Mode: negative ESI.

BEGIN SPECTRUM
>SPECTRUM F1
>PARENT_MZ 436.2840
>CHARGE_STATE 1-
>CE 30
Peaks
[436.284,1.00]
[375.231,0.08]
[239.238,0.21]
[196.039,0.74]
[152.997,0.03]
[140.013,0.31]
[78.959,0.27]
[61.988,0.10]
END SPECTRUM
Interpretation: The ion is C21H43NO6P-. Likely class: Glycerophospholipids. Observed at 5.9 min.
Assigned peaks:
  78.959: O3P-
  140.013: C2H7NO4P-
  196.039: C5H11NO5P-
  239.238: C16H31O-
  375.231: C19H36O5P- (loss of C2H7NO)
  436.284: C21H43NO6P- (precursor)

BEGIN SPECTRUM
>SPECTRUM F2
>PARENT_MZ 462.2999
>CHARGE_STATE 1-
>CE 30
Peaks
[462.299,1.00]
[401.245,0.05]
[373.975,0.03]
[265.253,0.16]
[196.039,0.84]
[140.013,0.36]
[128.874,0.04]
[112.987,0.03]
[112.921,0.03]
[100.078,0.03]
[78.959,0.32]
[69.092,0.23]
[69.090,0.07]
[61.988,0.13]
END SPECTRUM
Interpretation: The ion is C23H45NO6P-. Likely class: Glycerophospholipids. Observed at 6.1 min.
Assigned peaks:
  78.959: O3P-
  140.013: C2H7NO4P-
  196.039: C5H11NO5P-
  265.253: C18H33O-
  401.245: C21H38O5P- (loss of C2H7NO)
  462.299: C23H45NO6P- (precursor)

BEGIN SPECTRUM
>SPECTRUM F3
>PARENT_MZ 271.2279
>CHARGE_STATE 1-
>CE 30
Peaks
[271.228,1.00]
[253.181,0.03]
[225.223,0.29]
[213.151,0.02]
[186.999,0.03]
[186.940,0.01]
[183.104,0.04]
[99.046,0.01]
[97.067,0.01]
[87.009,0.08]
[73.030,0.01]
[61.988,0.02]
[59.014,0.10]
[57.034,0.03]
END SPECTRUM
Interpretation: The ion is C16H31O3-. Likely class: Fatty Acyls. Observed at 6.4 min.
Assigned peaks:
  57.034: C3H5O-
  59.014: C2H3O2-
  73.030: C3H5O2-
  87.009: C3H3O3-
  97.067: C6H9O-
  99.046: C5H7O2-
  213.151: C12H21O3- (loss of C4H10)
  225.223: C15H29O- (loss of CH2O2)
  271.228: C16H31O3- (precursor)

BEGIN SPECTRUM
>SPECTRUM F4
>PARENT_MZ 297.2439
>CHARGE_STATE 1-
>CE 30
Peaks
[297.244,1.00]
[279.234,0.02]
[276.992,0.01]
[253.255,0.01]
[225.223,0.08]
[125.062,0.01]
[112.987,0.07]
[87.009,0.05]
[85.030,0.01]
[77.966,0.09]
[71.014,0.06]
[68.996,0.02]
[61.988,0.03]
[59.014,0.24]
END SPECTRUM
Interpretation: The ion is C18H33O3-. Observed at 6.5 min.
Assigned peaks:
  59.014: C2H3O2-
  71.014: C3H3O2-
  85.030: C4H5O2-
  87.009: C3H3O3-
  125.062: C7H9O2-
  225.223: C15H29O- (loss of C3H4O2)
  253.255: C17H33O- (loss of CO2)
  279.234: C18H31O2- (loss of H2O)
  297.244: C18H33O3- (precursor)

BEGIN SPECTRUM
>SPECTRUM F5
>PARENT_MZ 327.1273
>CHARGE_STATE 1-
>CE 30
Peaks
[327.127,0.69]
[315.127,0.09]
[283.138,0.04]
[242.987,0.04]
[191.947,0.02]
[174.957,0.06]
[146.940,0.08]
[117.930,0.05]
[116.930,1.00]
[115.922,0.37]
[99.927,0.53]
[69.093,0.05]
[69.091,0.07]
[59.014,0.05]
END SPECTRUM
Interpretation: Not annotated. Observed at 6.6 min.

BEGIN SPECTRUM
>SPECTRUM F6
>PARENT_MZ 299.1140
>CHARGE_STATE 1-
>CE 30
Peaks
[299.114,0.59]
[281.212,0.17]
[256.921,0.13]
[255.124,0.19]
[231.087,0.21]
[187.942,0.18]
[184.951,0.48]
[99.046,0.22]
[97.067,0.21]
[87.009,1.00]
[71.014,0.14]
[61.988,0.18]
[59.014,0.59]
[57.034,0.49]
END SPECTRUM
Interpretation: The ion is C14H19O7-. Observed at 7.6 min.
Assigned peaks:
  57.034: C3H5O-
  59.014: C2H3O2-
  71.014: C3H3O2-
  87.009: C3H3O3-
  97.067: C6H9O-
  231.087: C10H15O6- (loss of C4H4O)
  255.124: C13H19O5- (loss of CO2)
  299.114: C14H19O7- (precursor)

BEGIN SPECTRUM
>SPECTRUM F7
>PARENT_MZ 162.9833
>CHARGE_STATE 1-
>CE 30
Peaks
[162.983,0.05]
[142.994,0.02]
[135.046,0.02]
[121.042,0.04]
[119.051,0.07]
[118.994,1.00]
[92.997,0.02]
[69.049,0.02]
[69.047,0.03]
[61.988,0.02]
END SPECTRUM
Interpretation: No confident match or formula. Observed at 7.6 min.

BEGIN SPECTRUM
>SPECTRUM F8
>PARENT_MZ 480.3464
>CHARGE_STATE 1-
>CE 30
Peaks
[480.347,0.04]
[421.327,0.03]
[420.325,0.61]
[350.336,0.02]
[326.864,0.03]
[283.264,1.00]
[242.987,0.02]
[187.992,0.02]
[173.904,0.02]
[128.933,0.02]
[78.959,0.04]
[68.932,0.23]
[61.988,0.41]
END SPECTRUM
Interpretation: Tentative composition C24H51NO6P-. Observed at 7.6 min.
Assigned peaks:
  78.959: O3P-
  283.264: C18H35O2-
  420.325: C22H47NO4P- (loss of C2H4O2)
  480.347: C24H51NO6P- (precursor)

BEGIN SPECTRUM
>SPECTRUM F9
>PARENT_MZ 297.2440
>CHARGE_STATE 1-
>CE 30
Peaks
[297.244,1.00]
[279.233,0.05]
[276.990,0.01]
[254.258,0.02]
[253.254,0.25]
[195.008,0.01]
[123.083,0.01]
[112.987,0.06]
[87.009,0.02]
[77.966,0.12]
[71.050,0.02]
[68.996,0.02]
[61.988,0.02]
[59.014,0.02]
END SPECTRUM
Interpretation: The ion is C18H33O3-. Observed at 7.7 min.
Assigned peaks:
  59.014: C2H3O2-
  71.050: C4H7O-
  87.009: C3H3O3-
  123.083: C8H11O-
  253.254: C17H33O- (loss of CO2)
  279.233: C18H31O2- (loss of H2O)
  297.244: C18H33O3- (precursor)

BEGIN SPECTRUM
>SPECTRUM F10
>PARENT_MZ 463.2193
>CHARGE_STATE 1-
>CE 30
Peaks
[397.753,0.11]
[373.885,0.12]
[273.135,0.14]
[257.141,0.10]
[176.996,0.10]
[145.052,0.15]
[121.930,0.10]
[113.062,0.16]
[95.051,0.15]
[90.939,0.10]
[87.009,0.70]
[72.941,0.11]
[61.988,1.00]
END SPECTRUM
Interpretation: Unknown. Observed at 8.0 min.

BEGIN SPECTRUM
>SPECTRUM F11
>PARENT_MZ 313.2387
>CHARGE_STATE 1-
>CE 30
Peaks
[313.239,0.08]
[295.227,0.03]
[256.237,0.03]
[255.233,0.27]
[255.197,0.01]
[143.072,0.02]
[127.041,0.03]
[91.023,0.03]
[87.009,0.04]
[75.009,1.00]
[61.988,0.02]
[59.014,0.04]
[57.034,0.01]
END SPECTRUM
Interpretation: C18H33O4-; most likely C18H34O4 as [M-H]-. No structure assigned. Observed at 8.3 min.
Ranked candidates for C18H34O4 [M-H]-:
  2-hexadecanoyloxyacetic acid, CCCCCCCCCCCCCCCC(=O)OCC(=O)O: 0.31
  other: 0.69
Assigned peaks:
  59.014: C2H3O2-
  75.009: C2H3O3-
  87.009: C3H3O3-
  255.233: C16H31O2- (loss of C2H2O2)
  313.239: C18H33O4- (precursor)

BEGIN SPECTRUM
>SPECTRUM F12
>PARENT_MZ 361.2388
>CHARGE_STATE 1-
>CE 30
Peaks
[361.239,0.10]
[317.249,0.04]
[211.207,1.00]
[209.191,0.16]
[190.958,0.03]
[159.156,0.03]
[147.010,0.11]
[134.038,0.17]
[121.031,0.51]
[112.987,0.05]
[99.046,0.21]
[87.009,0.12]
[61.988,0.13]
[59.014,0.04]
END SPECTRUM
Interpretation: The ion is C22H33O4-. Likely class: Benzene and substituted derivatives. Observed at 9.6 min.
Assigned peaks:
  59.014: C2H3O2-
  87.009: C3H3O3-
  99.046: C5H7O2-
  121.031: C7H5O2-
  134.038: C8H6O2-•
  209.191: C14H25O-
  211.207: C14H27O-
  361.239: C22H33O4- (precursor)

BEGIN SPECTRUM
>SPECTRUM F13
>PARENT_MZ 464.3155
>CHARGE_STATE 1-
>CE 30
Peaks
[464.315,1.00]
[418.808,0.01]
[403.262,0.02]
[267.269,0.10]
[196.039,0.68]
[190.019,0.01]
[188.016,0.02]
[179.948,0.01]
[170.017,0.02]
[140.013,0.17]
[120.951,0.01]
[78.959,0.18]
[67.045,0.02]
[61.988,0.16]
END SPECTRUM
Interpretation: The ion is C23H47NO6P-. Likely class: Glycerophospholipids. Observed at 9.8 min.
Assigned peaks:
  78.959: O3P-
  140.013: C2H7NO4P-
  196.039: C5H11NO5P-
  267.269: C18H35O-
  464.315: C23H47NO6P- (precursor)

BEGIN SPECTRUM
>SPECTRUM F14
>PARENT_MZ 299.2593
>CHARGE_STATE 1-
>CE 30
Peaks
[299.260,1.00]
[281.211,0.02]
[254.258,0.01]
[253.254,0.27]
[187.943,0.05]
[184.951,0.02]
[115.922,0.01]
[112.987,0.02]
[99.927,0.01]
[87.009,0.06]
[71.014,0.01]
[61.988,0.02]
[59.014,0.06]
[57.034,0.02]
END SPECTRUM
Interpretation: The ion is C18H35O3-. Likely class: Fatty Acyls. Observed at 10.3 min.
Assigned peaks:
  57.034: C3H5O-
  59.014: C2H3O2-
  71.014: C3H3O2-
  87.009: C3H3O3-
  253.254: C17H33O- (loss of CH2O2)
  299.260: C18H35O3- (precursor)

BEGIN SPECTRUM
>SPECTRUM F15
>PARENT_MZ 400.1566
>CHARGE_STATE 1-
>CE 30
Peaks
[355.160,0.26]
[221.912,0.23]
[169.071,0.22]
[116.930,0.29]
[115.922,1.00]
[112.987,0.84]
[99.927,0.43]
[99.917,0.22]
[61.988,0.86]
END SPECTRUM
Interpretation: No confident match or formula. Observed at 10.6 min.

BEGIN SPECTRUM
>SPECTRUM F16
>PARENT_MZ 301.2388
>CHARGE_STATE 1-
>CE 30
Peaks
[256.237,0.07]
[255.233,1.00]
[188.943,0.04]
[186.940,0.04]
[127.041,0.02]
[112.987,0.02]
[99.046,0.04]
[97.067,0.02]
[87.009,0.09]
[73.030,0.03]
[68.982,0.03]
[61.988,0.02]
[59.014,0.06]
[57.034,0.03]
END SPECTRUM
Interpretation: The ion is C17H33O4-. Observed at 10.7 min.
Assigned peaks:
  59.014: C2H3O2-
  87.009: C3H3O3-
  255.233: C16H31O2- (loss of CH2O2)

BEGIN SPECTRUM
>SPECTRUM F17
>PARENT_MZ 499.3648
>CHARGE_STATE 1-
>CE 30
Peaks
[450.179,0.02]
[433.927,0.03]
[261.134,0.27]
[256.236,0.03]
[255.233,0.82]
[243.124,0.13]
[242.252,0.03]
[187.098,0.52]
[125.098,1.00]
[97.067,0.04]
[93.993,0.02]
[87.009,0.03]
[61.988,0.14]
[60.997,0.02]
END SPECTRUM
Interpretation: The ion is C28H51O7-. Likely class: Glycerolipids. Observed at 10.8 min.
Assigned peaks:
  125.098: C8H13O-
  187.098: C9H15O4-
  243.124: C12H19O5-
  255.233: C16H31O2-
  261.134: C12H21O6-

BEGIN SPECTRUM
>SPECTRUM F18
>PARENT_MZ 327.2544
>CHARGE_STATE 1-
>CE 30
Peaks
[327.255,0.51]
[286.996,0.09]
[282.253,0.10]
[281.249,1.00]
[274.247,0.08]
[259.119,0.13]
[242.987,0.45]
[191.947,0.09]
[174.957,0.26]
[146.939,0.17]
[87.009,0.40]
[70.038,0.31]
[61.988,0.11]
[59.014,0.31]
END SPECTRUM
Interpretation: The ion is C19H35O4-. Observed at 11.0 min.
Assigned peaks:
  59.014: C2H3O2-
  87.009: C3H3O3-
  281.249: C18H33O2- (loss of CH2O2)
  327.255: C19H35O4- (precursor)

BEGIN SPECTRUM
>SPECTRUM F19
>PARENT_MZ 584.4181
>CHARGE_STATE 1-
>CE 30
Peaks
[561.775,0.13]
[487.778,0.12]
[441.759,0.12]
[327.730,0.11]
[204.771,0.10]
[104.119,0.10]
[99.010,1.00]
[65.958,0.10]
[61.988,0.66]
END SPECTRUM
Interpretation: No confident match or formula. Observed at 11.4 min.

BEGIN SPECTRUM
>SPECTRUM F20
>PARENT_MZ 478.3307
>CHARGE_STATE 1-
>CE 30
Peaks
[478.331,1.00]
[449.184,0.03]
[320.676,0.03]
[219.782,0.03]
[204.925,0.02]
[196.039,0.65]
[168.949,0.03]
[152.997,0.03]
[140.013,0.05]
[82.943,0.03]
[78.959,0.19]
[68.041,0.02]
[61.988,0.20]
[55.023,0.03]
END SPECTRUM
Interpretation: The ion is C24H49NO6P-. Likely class: Glycerophospholipids. Observed at 11.7 min.
Assigned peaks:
  78.959: O3P-
  140.013: C2H7NO4P-
  196.039: C5H11NO5P-
  478.331: C24H49NO6P- (precursor)

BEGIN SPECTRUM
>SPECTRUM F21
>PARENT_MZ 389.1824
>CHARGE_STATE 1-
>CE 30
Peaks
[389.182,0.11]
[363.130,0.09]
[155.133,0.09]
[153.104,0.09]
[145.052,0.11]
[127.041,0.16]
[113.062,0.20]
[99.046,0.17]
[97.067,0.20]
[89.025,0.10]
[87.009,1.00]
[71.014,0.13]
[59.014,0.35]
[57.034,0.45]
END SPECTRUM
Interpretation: The ion is C18H29O9-. Observed at 11.9 min.
Assigned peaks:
  57.034: C3H5O-
  59.014: C2H3O2-
  71.014: C3H3O2-
  87.009: C3H3O3-
  89.025: C3H5O3-
  97.067: C6H9O-
  99.046: C5H7O2-
  113.062: C6H9O2-
  127.041: C6H7O3-
  145.052: C6H9O4-
  389.182: C18H29O9- (precursor)

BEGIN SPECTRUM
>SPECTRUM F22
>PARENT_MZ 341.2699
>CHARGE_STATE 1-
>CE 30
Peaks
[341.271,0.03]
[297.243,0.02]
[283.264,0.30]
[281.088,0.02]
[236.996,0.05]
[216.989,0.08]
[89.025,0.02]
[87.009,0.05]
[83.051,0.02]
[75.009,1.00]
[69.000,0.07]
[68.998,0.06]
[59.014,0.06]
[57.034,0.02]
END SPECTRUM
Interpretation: C20H37O4-; most likely C20H38O4 as [M-H]-. No structure assigned. Observed at 11.9 min.
Ranked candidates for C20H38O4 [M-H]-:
  FAHFA 18:0/2:0, CCCCCCCCCCCCCCCCCC(=O)OCC(=O)O: 0.09
  (2-hydroxyacetyl) octadecanoate, CCCCCCCCCCCCCCCCCC(=O)OC(=O)CO: 0.04
  other: 0.87
Assigned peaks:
  59.014: C2H3O2-
  68.998: C3HO2-
  75.009: C2H3O3-
  87.009: C3H3O3-
  283.264: C18H35O2- (loss of C2H2O2)
  341.271: C20H37O4- (precursor)

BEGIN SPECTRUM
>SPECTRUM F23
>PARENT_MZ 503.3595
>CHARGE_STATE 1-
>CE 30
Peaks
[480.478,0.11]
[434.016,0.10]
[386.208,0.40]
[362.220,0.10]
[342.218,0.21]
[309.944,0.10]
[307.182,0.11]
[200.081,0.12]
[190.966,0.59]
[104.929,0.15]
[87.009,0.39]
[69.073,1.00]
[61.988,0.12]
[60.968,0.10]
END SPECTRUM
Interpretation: Not annotated. Observed at 11.9 min.

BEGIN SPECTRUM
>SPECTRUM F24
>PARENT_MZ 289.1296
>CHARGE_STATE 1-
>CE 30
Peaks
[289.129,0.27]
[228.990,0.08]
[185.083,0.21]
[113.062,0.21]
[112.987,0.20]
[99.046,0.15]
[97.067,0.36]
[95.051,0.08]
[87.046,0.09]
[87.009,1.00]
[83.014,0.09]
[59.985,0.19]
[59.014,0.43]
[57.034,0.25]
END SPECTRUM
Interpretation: Tentative composition C13H21O7-. Observed at 12.6 min.
Assigned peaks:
  57.034: C3H5O-
  59.014: C2H3O2-
  83.014: C4H3O2-
  87.009: C3H3O3-
  87.046: C4H7O2-
  95.051: C6H7O-
  97.067: C6H9O-
  99.046: C5H7O2-
  113.062: C6H9O2-
  185.083: C9H13O4-
  289.129: C13H21O7- (precursor)

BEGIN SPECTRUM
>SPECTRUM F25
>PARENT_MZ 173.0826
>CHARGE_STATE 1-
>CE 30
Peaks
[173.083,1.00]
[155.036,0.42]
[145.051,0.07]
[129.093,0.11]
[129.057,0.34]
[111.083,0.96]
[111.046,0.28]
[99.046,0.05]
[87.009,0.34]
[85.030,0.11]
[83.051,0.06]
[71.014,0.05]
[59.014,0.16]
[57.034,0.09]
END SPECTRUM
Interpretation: C8H13O4-; most likely C8H14O4 as [M-H]-. No structure assigned. Observed at 12.8 min.
Assigned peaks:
  57.034: C3H5O-
  59.014: C2H3O2-
  71.014: C3H3O2-
  83.051: C5H7O- (loss of C3H6O3)
  85.030: C4H5O2- (loss of C4H8O2)
  87.009: C3H3O3- (loss of C5H10O)
  99.046: C5H7O2- (loss of C3H6O2)
  111.046: C6H7O2- (loss of C2H6O2)
  111.083: C7H11O- (loss of CH2O3)
  129.057: C6H9O3- (loss of C2H4O)
  129.093: C7H13O2- (loss of CO2)
  145.051: C6H9O4- (loss of C2H4)
  173.083: C8H13O4- (precursor)

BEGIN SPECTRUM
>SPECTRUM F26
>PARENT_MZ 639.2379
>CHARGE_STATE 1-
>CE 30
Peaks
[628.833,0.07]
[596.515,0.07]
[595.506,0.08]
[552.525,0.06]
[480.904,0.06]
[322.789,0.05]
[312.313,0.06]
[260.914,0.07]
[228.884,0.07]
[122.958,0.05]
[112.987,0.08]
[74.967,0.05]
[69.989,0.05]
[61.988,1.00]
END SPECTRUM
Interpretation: Unknown. Observed at 13.4 min.

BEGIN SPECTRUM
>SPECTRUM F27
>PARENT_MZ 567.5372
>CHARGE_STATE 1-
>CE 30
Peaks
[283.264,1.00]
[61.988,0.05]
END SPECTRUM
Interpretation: The ion is C36H71O4-. Observed at 13.6 min.
Assigned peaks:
  283.264: C18H35O2-

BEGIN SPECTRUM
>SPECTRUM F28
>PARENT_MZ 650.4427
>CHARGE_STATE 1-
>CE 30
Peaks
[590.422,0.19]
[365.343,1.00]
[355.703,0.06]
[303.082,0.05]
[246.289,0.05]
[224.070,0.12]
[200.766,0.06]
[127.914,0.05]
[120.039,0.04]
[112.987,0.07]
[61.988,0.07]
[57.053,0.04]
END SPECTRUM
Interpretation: Fragments are those of a lysophosphatidylcholine. Mass fits LPC 24:1, C32H64NO7P, as [M+HCOO]-. Observed at 14.1 min.
Assigned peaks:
  224.070: C7H15NO5P-
  365.343: C24H45O2-
  590.422: C31H61NO7P- (loss of C2H4O2)

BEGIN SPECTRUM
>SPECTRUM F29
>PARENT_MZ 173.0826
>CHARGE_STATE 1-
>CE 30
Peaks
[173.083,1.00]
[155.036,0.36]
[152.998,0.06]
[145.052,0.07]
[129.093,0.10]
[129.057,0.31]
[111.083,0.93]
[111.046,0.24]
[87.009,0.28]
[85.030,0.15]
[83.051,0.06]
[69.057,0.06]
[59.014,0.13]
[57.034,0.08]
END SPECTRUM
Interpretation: C8H13O4-; most likely C8H14O4 as [M-H]-. No structure assigned. Observed at 14.2 min.
Assigned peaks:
  57.034: C3H5O-
  59.014: C2H3O2-
  83.051: C5H7O- (loss of C3H6O3)
  85.030: C4H5O2- (loss of C4H8O2)
  87.009: C3H3O3- (loss of C5H10O)
  111.046: C6H7O2- (loss of C2H6O2)
  111.083: C7H11O- (loss of CH2O3)
  129.057: C6H9O3- (loss of C2H4O)
  145.052: C6H9O4- (loss of C2H4)
  173.083: C8H13O4- (precursor)

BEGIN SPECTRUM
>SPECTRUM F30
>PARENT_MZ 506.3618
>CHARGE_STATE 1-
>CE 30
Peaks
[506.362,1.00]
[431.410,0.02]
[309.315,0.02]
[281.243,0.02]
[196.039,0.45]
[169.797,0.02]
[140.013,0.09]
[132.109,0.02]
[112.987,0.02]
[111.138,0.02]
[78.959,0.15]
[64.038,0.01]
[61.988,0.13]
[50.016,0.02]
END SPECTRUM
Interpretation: The ion is C26H53NO6P-. Observed at 14.3 min.
Assigned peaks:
  78.959: O3P-
  140.013: C2H7NO4P-
  196.039: C5H11NO5P-
  309.315: C21H41O-
  506.362: C26H53NO6P- (precursor)

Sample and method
Sample origin: Homo sapiens
MS platform: Thermo Q Exactive Orbitrap
Preparation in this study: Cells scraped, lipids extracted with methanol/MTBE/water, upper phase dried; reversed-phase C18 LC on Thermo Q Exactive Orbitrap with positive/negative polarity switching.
Sample: strain: MiaPaCa-2; extract: methanol/MTBE/water lipid extraction (upper MTBE phase); material: pancreatic cancer cells; chromatography: Reversed phase; Cadenza CD-C18 HPLC column (3.0 μm) 2.0 mm i.d. x 150 mm length (Imtakt, CD025)
Study: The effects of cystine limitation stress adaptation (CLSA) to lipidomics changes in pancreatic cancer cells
